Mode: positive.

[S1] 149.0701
Very strong [50-100%]: 132.043 [C8H6NO+ (NH3 lost)] | Strong [20-50%]: 105.036 | Medium [5-20%]: 104.053 108.902 133.040 [C7H5N2O+ (CH4 lost)]
Assignment: Ion C8H9N2O+, likely [M+H]+ of C8H8N2O; structure open. It comes off at 11.7 min.

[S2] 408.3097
Very strong [50-100%]: 337.252 [C24H33O+ (H9NO3 lost)] 354.278 [C24H36NO+ (3 H2O lost)] 372.289 [C24H38NO2+ (2 H2O lost)] | Strong [20-50%]: 319.244 [C24H31+ (H11NO4 lost)] 355.273 373.293 | Medium [5-20%]: 100.073 105.069 [C8H9+] 107.084 [C8H11+] 119.084 [C9H11+] 131.085 [C10H11+] 133.100 [C10H13+] 338.255 356.272
Assignment: The ion is C24H42NO4+. Likely class: Steroids and steroid derivatives. It comes off at 14.3 min.

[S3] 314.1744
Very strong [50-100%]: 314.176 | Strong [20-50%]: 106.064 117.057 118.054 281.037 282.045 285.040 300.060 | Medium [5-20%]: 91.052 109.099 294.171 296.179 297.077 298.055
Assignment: Unassigned. It comes off at 13.5 min.

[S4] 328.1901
Very strong [50-100%]: 134.060 [C8H8NO+] 310.180 [C20H24NO2+ (H2O lost)] | Strong [20-50%]: 106.064 [C7H8N+] 117.056 [C5H9O3+] 118.061 311.185 | Medium [5-20%]: 91.050 103.052 [C8H7+] 115.054 [C9H7+] 116.049 [C8H6N+] 132.077 146.059 [C9H8NO+] 160.075 [C10H10NO+] 188.072
Assignment: The ion is C20H26NO3+. It comes off at 13.7 min.

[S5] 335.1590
Very strong [50-100%]: 317.149 [C17H21N2O4+ (H2O lost)] 335.159 [C17H23N2O5+ precursor] | Strong [20-50%]: 318.151 | Medium [5-20%]: 289.153 [C16H21N2O3+ (CH2O2 lost)]
Assignment: Ion C17H23N2O5+, likely [M+H]+ of C17H22N2O5; structure open. It comes off at 10.2 min.
Chance of each structure for C17H22N2O5 [M+H]+: CC(C)(CC(=O)O)CC(=O)Nc1ccc(N2CCOCC2=O)cc1 (in silico) (0.10); N-methoxyseptorinol, CCC(C)c1nc(OC)c(C(O)c2ccc(O)cc2)n(OC)c1=O (0.09); not listed (0.81)

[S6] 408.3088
Very strong [50-100%]: 354.279 [C24H36NO+ (3 H2O lost)] 372.289 [C24H38NO2+ (2 H2O lost)] | Strong [20-50%]: 337.252 [C24H33O+ (H9NO3 lost)] 355.274 373.293 | Medium [5-20%]: 95.082 105.069 [C8H9+] 107.086 [C8H11+] 117.068 [C9H9+] 119.084 [C9H11+] 133.100 [C10H13+] 319.241 [C24H31+ (H11NO4 lost)] 338.255 356.268
Assignment: Ion C24H42NO4+, likely [M+H]+ of C24H41NO4; structure open. Likely class: Steroids and steroid derivatives. It comes off at 14.3 min.
Chance of each structure for C24H41NO4 [M+H]+: CC(CCC(N)=O)C1CCC2C3C(O)CC4CC(O)CCC4(C)C3CC(O)C12C (0.19); CC(CCC(N)=O)C1CCC2C3C(O)C(O)C4CC(O)CCC4(C)C3CCC12C (in silico) (0.03); not listed (0.78)

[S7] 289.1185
Very strong [50-100%]: 289.118 [C15H17N2O4+ precursor] | Medium [5-20%]: 94.062 96.077 106.028 [C6H4NO+] 134.024 [C7H4NO2+] 271.105 [C15H15N2O3+ (H2O lost)] | Weak [0-5%]: 95.041 107.033 123.032 151.025 221.053 [C10H9N2O4+ (C5H8 lost)] 255.074 [C14H11N2O3+ (CH6O lost)] 256.083 272.103
Assignment: Ion C15H17N2O4+, likely [M+H]+ of C15H16N2O4; structure open. It comes off at 10.6 min.
Chance of each structure for C15H16N2O4 [M+H]+: Oxotomaymycin, CC=C1CC2C(O)=Nc3cc(O)c(OC)cc3C(=O)N2C1 (0.37); CC=C1CC2C(=O)Nc3c(ccc(OC)c3O)C(=O)N2C1 (0.17); Limazepine A, CCC1=CN2C(=O)c3ccc(OC)c(O)c3N=C(O)C2C1 (0.07); not listed (0.39)

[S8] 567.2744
Very strong [50-100%]: 130.064 [C9H8N+] 284.140 | Medium [5-20%]: 131.067 285.141
Assignment: The ion is C32H35N6O4+. Likely class: Carboxylic acids and derivatives. It comes off at 8.6 min.

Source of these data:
Species: Bacteria (unidentified marine isolate)
Acquired on: micrOTOF-Q II
Preparation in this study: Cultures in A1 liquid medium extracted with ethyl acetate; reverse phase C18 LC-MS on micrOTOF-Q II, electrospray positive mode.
This injection: material: bacterial culture extract; extract: ethyl acetate; method: C18 reverse phase, ESI positive, micrOTOF-Q II; medium: A1 liquid medium; insecticidal activity class: C
Study: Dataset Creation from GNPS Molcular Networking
Keywords: Marine, Bacteria
